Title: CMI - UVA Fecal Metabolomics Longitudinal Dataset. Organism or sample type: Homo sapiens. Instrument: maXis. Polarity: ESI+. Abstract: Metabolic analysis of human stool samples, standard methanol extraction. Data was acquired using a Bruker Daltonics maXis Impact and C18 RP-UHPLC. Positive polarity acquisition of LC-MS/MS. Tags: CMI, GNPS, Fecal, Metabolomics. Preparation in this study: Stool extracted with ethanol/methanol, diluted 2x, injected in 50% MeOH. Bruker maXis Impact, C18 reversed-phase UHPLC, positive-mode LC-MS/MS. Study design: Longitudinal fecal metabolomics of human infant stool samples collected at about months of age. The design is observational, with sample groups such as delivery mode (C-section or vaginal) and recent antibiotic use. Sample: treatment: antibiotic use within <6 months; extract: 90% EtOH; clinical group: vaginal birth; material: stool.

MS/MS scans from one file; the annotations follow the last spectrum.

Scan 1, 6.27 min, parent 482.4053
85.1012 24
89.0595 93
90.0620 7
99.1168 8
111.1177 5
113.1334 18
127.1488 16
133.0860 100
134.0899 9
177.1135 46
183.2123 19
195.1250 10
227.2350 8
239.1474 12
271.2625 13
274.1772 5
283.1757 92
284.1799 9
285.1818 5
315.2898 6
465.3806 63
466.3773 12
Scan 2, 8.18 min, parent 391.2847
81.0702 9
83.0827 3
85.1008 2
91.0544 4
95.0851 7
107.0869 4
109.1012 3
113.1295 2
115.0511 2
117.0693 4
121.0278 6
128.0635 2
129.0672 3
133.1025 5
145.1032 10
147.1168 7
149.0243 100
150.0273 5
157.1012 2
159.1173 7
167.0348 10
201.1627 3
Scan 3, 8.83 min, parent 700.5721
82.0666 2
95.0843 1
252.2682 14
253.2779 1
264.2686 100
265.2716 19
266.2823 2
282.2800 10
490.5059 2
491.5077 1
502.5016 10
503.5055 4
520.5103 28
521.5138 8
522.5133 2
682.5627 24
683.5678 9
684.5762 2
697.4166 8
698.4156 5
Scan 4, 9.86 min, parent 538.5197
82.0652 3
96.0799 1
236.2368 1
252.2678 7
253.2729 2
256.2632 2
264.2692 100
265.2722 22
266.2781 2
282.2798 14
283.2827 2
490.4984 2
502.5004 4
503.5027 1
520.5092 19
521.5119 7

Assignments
1 (482.4053): Ion C25H56NO7+, likely [M+NH4]+ of C25H52O7; structure open. Class: Organooxygen compounds. Confidence 0.98.
Peaks:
  85.1012 C6H13+
  99.1168 C7H15+
  111.1177 C8H15+
  113.1334 C8H17+
  127.1488 C9H19+
  195.1250 C11H17NO2+•
  283.1757 C12H27O7+
Chance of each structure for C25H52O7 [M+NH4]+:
  0.30 CCCCCCCCCCCCCOCCOCCOCCOCCOCCOCCO
  0.12 CC(C)CCCCCCCCCCOCCOCCOCCOCCOCCOCCO
  0.58 something else
2 (391.2847): Ion C24H39O4+, likely [M+H]+ of C24H38O4; structure open. Class: Benzene and substituted derivatives. Confidence 0.90.
Peaks:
  81.0702 C6H9+
  91.0544 C7H7+
  95.0851 C7H11+
  121.0278 C7H5O2+
  147.1168 C11H15+
  149.0243 C8H5O3+
  159.1173 C12H15+
  167.0348 C8H7O4+
Chance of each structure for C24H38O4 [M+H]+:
  0.06 2-hexadecoxycarbonylbenzoic acid, CCCCCCCCCCCCCCCCOC(=O)c1ccccc1C(=O)O
  0.05 Dioctyl Phthalate, CCCCCCCCOC(=O)c1ccccc1C(=O)OCCCCCCCC
  0.04 CCCCCCC(C)OC(=O)c1ccccc1C(=O)OC(C)CCCCCC
  0.85 something else
3 (700.5721): Head-group and chain ions give hexosylceramide: HexCer 18:1;O2/16:0, C40H77NO8, [M+H]+.
Peaks:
  252.2682 C17H34N+
  264.2686 C18H34N+
  282.2800 C18H36NO+
  520.5103 C34H66NO2+
  682.5627 C40H76NO7+ (H2O lost)
4 (538.5197): Fragments are those of a ceramide. Mass fits Cer 18:1;O2/16:0, C34H67NO3, as [M+H]+.
Peaks:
  252.2678 C17H34N+
  264.2692 C18H34N+
  282.2798 C18H36NO+
  520.5092 C34H66NO2+ (H2O lost)
